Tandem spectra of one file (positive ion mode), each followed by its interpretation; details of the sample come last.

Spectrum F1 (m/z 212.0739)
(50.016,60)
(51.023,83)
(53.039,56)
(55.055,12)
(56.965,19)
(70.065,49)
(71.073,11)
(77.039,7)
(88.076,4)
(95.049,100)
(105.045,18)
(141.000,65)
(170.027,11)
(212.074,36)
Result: Ion formula probably C10H14NO2S+. Confidence 0.54. It comes off at 347 s.
Structure candidates for C10H13NO2S [M+H]+, most likely first: 0.44 1-(benzenesulfonyl)pyrrolidine, O=S(=O)(c1ccccc1)N1CCCC1; 0.56 something else
Peak formulas, by exact mass: 50.016: C4H2+•; 51.023: C4H3+; 53.039: C4H5+; 55.055: C4H7+; 70.065: C4H8N+; 77.039: C6H5+; 88.076: C4H10NO+; 95.049: C6H7O+; 141.000: C6H5O2S+ loss of C4H9N; 170.027: C7H8NO2S+ loss of C3H6; 212.074: C10H14NO2S+ (precursor)

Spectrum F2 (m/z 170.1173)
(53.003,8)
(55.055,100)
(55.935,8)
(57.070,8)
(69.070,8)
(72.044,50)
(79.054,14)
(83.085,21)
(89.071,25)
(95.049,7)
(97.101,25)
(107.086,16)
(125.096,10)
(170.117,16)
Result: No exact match. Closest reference: Azelaic acid, O=C(O)CCCCCCCC(=O)O ([M+H-H2O]+ 171.1016), shifted by -0.9840 (+HN -O). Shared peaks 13, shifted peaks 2. That gives C9H16NO2+. Reads as O replaced by NH (such as acid to amide). The formula is firmer than the structure. It comes off at 347 s.
Peak formulas, by exact mass: 55.055: C4H7+; 69.070: C5H9+; 72.044: C3H6NO+ loss of C6H10O; 79.054: C6H7+ loss of C3H9NO2; 83.085: C6H11+ loss of C3H5NO2; 97.101: C7H13+ loss of C2H3NO2; 107.086: C8H11+ loss of CH5NO2; 125.096: C8H13O+ loss of CH3NO; 170.117: C9H16NO2+ (precursor)

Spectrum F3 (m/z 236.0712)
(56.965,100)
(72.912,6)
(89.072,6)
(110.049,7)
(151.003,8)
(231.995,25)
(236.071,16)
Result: No annotation. It comes off at 348 s.

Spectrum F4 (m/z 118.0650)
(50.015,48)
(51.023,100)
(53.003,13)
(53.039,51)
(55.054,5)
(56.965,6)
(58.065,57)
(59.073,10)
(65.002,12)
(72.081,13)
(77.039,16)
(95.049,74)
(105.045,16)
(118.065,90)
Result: Composition C8H8N+; not identified further. Confidence 0.99. It comes off at 350 s.
Peak formulas, by exact mass: 50.015: C4H2+•; 51.023: C4H3+ loss of C4H5N; 53.039: C4H5+ loss of C4H3N; 77.039: C6H5+ loss of C2H3N; 118.065: C8H8N+ (precursor)

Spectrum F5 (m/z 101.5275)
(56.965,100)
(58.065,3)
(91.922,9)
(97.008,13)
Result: No confident match or formula. It comes off at 362 s.

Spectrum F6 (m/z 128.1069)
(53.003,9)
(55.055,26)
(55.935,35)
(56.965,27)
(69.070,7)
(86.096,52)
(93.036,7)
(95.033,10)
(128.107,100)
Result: Ion C7H14NO+, likely [M+H]+ of C7H13NO; structure open. Confidence 0.97. It comes off at 365 s.
Structure candidates, most likely first: 0.29 1-acetylpiperidine, CC(=O)N1CCCCC1 as [M+H]+; 0.10 3-Amino-5-methylhexanoic acid, CC(C)CC(N)CC(=O)O as [M+H-H2O]+; 0.61 something else
Peak formulas, by exact mass: 53.003: C3HO+ loss of C4H13N; 55.055: C4H7+ loss of C3H7NO; 69.070: C5H9+ loss of C2H5NO; 86.096: C5H12N+ loss of C2H2O; 128.107: C7H14NO+ (precursor)

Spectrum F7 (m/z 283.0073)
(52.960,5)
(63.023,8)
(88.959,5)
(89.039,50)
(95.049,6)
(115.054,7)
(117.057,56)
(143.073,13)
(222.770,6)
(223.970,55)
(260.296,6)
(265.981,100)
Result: Ion C11H12BrN2O2+, likely [M+H]+ of C11H11BrN2O2; structure open. Likely class: Indoles and derivatives. Confidence 0.98. It comes off at 373 s.
Structure candidates for C11H11BrN2O2 [M+H]+, most likely first: 0.33 2-amino-3-(6-bromo-1H-indol-3-yl)propanoic acid, NC(Cc1c[nH]c2cc(Br)ccc12)C(=O)O; 0.22 5-Bromo-tryptophan, NC(Cc1c[nH]c2ccc(Br)cc12)C(=O)O; 0.45 something else
Peak formulas, by exact mass: 63.023: C5H3+; 89.039: C7H5+; 95.049: C6H7O+; 115.054: C9H7+; 117.057: C8H7N+•; 143.073: C10H9N+•; 223.970: C9H7BrNO+ loss of C2H5NO; 265.981: C11H9BrNO2+ loss of NH3

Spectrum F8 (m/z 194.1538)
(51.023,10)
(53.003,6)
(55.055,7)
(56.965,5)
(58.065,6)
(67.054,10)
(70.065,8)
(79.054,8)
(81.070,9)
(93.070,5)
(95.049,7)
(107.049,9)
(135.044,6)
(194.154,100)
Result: Ion formula probably C12H20NO+. Confidence 0.75. It comes off at 376 s.
Peak formulas, by exact mass: 51.023: C4H3+; 53.003: C3HO+; 55.055: C4H7+; 58.065: C3H8N+; 67.054: C5H7+; 70.065: C4H8N+; 79.054: C6H7+; 81.070: C6H9+; 93.070: C7H9+; 95.049: C6H7O+ loss of C6H13N; 107.049: C7H7O+ loss of C5H13N; 194.154: C12H20NO+ (precursor)

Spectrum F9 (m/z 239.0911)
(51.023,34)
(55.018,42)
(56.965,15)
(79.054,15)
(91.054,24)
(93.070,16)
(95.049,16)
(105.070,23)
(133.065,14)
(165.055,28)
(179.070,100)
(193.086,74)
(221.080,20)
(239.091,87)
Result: Ion C12H15O5+, likely [M+H]+ of C12H14O5; structure open. Confidence 0.87. It comes off at 383 s.
Structure candidates for C12H14O5 [M+H]+, most likely first: 0.25 3-carboxy-4-methyl-5-propylene-2-furanpropanoic acid, CC=Cc1oc(CCC(=O)O)c(C(=O)O)c1C; 0.03 3,4-dimethyl-5-carboxyethyl-2-furanacrylic acid, Cc1c(C=CC(=O)O)oc(CCC(=O)O)c1C; 0.72 something else
Peak formulas, by exact mass: 51.023: C4H3+; 55.018: C3H3O+; 79.054: C6H7+; 91.054: C7H7+; 93.070: C7H9+; 95.049: C6H7O+; 105.070: C8H9+; 133.065: C9H9O+; 165.055: C9H9O3+ loss of C3H6O2; 179.070: C10H11O3+ loss of C2H4O2; 193.086: C11H13O3+ loss of CH2O2; 221.080: C12H13O4+ loss of H2O; 239.091: C12H15O5+ (precursor)

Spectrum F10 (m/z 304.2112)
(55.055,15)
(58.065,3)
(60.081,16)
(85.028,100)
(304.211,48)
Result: Lipid: CAR 8:0;O (C15H29NO5, [M+H]+). It comes off at 395 s.
Peak formulas, by exact mass: 55.055: C4H7+; 60.081: C3H10N+; 85.028: C4H5O2+; 304.211: C15H30NO5+ (precursor)

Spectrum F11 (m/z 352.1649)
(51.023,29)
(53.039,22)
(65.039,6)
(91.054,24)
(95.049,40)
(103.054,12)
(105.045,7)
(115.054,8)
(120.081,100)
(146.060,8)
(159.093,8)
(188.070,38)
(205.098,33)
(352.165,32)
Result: C20H21N3O3, [M+H]+: H-phe-trp-oh or an isomer (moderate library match). NC(Cc1ccccc1)C(=O)NC(Cc1c[nH]c2ccccc12)C(=O)O. Belongs to Carboxylic acids and derivatives. It comes off at 397 s.
Peak formulas, by exact mass: 103.054: C8H7+; 120.081: C8H10N+; 146.060: C9H8NO+; 159.093: C10H11N2+; 188.070: C11H10NO2+; 205.098: C11H13N2O2+; 352.165: C20H22N3O3+ (precursor)

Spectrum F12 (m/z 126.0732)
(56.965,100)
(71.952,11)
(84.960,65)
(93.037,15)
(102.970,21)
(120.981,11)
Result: Not annotated. It comes off at 426 s.

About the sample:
Source: Homo sapiens
Instrument: Q Exactive
Material: plasma
Clinical group: first episode psychosis
Project: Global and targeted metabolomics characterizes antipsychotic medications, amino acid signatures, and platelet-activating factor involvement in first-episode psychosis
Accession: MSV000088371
